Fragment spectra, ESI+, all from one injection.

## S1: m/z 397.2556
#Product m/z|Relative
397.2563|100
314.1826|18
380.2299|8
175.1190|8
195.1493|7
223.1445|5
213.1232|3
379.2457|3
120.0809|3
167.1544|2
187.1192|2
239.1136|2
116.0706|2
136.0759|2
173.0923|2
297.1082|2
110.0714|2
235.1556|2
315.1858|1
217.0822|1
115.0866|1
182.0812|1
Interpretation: Ion C18H33N6O4+, likely [M+H]+ of C18H32N6O4; structure open. Estimated probability 0.72. Observed at 38 s.
Peak assignments: 110.0714 C5H8N3+; 115.0866 C5H11N2O+; 116.0706 C5H10NO2+; 120.0809 C8H10N+; 136.0759 C8H10NO+; 167.1544 C10H19N2+; 173.0923 C7H13N2O3+; 175.1190 C6H15N4O2+; 182.0812 C9H12NO3+; 187.1192 C7H15N4O2+; 195.1493 C11H19N2O+; 213.1232 C10H17N2O3+ (loss of C8H16N4O); 223.1445 C12H19N2O2+ (loss of C6H14N4O2); 235.1556 C12H19N4O+ (loss of C6H14N2O3); 239.1136 C10H15N4O3+ (loss of C8H18N2O); 314.1826 C13H24N5O4+ (loss of C5H9N); 379.2457 C18H31N6O3+ (loss of H2O); 380.2299 C18H30N5O4+ (loss of NH3); 397.2563 precursor

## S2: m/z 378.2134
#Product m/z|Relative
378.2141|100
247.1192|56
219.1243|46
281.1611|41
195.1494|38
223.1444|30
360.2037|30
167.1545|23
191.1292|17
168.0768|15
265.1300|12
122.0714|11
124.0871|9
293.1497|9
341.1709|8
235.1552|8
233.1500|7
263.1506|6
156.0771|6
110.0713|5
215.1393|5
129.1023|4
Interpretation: Ion formula probably C18H28N5O4+. Estimated probability 0.89. Observed at 39 s.
Peak assignments: 110.0713 C5H8N3+; 122.0714 C6H8N3+; 124.0871 C6H10N3+; 129.1023 C6H13N2O+; 156.0771 C6H10N3O2+; 167.1545 C10H19N2+; 168.0768 C7H10N3O2+; 191.1292 C10H15N4+ (loss of C8H13NO4); 195.1494 C11H19N2O+ (loss of C7H9N3O3); 215.1393 C10H19N2O3+ (loss of C8H9N3O); 219.1243 C11H15N4O+ (loss of C7H13NO3); 223.1444 C12H19N2O2+ (loss of C6H9N3O2); 233.1500 C10H21N2O4+ (loss of C8H7N3); 235.1552 C12H19N4O+ (loss of C6H9NO3); 247.1192 C12H15N4O2+ (loss of C6H13NO2); 263.1506 C13H19N4O2+ (loss of C5H9NO2); 265.1300 C12H17N4O3+ (loss of C6H11NO); 281.1611 C13H21N4O3+ (loss of C5H7NO); 293.1497 C15H21N2O4+ (loss of C3H7N3); 360.2037 C18H26N5O3+ (loss of H2O); 378.2141 precursor

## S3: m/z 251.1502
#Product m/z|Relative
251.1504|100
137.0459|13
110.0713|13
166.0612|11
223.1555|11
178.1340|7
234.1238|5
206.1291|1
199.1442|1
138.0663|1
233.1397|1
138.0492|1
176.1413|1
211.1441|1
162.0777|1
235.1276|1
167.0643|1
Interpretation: Ion C12H19N4O2+, likely [M+H]+ of C12H18N4O2; structure open. Estimated probability 0.92. Observed at 37 s.
Peak assignments: 110.0713 C5H8N3+ (loss of C7H11NO2); 137.0459 C5H5N4O+ (loss of C7H14O); 138.0663 C6H8N3O+ (loss of C6H11NO); 166.0612 C7H8N3O2+ (loss of C5H11N); 178.1340 C10H16N3+ (loss of C2H3NO2); 206.1291 C11H16N3O+ (loss of CH3NO); 211.1441 C11H19N2O2+ (loss of CN2); 223.1555 C11H19N4O+ (loss of CO); 233.1397 C12H17N4O+ (loss of H2O); 234.1238 C12H16N3O2+ (loss of NH3); 251.1504 precursor
Ranked candidates for C12H18N4O2 [M+H]+: Cyclo(histidyl-leucyl), CC(C)CC1NC(=O)C(Cc2cnc[nH]2)NC1=O 20%; other 80%

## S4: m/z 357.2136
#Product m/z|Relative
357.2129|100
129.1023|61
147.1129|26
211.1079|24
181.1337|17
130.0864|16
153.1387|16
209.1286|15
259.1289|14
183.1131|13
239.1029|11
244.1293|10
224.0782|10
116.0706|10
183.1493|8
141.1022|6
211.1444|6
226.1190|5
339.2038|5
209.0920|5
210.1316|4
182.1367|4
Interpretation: Ion C16H29N4O5+, likely [M+H]+ of C16H28N4O5; structure open. Estimated probability 0.98. Observed at 39 s.
Peak assignments: 116.0706 C5H10NO2+; 129.1023 C6H13N2O+; 130.0864 C6H12NO2+; 141.1022 C7H13N2O+; 147.1129 C6H15N2O2+; 153.1387 C9H17N2+; 181.1337 C10H17N2O+ (loss of C6H12N2O4); 183.1131 C9H15N2O2+ (loss of C7H14N2O3); 183.1493 C10H19N2O+ (loss of C6H10N2O4); 209.0920 C10H13N2O3+ (loss of C6H16N2O2); 209.1286 C11H17N2O2+ (loss of C5H12N2O3); 211.1079 C10H15N2O3+ (loss of C6H14N2O2); 211.1444 C11H19N2O2+ (loss of C5H10N2O3); 226.1190 C10H16N3O3+ (loss of C6H13NO2); 239.1029 C11H15N2O4+ (loss of C5H14N2O); 244.1293 C10H18N3O4+ (loss of C6H11NO); 259.1289 C11H19N2O5+ (loss of C5H10N2); 339.2038 C16H27N4O4+ (loss of H2O); 357.2129 precursor

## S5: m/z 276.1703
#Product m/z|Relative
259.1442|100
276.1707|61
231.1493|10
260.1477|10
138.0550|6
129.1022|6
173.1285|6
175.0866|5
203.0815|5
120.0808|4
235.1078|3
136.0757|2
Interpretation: Ion C15H22N3O2+, likely [M+H]+ of C15H21N3O2; structure open. Class: Carboxylic acids and derivatives. Estimated probability 0.72. Observed at 36 s.
Peak assignments: 120.0808 C8H10N+ (loss of C7H12N2O2); 129.1022 C6H13N2O+ (loss of C9H9NO); 138.0550 C7H8NO2+ (loss of C8H14N2); 173.1285 C8H17N2O2+ (loss of C7H5N); 175.0866 C10H11N2O+ (loss of C5H11NO); 203.0815 C11H11N2O2+ (loss of C4H11N); 231.1493 C14H19N2O+ (loss of CH3NO); 259.1442 C15H19N2O2+ (loss of NH3); 276.1707 precursor
Ranked candidates for C15H21N3O2 [M+H]+: 3-(4-aminobutyl)-6-benzylpiperazine-2,5-dione, NCCCCC1NC(=O)C(Cc2ccccc2)NC1=O 39%; other 61%

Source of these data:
Organism or sample type: Variovorax sp. GV035
MS platform: Q Exactive
Study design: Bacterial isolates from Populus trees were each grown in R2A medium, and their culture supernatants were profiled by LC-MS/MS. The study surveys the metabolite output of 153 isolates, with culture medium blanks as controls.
Extract: methanol-water (1:1)
Medium: R2A
Material: culture supernatant
Method: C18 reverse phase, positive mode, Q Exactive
Strain: Variovorax sp. GV035
Title: Populus trees 153 microbial isolates
Keywords: Populus tree, Plant-microbiome
Repository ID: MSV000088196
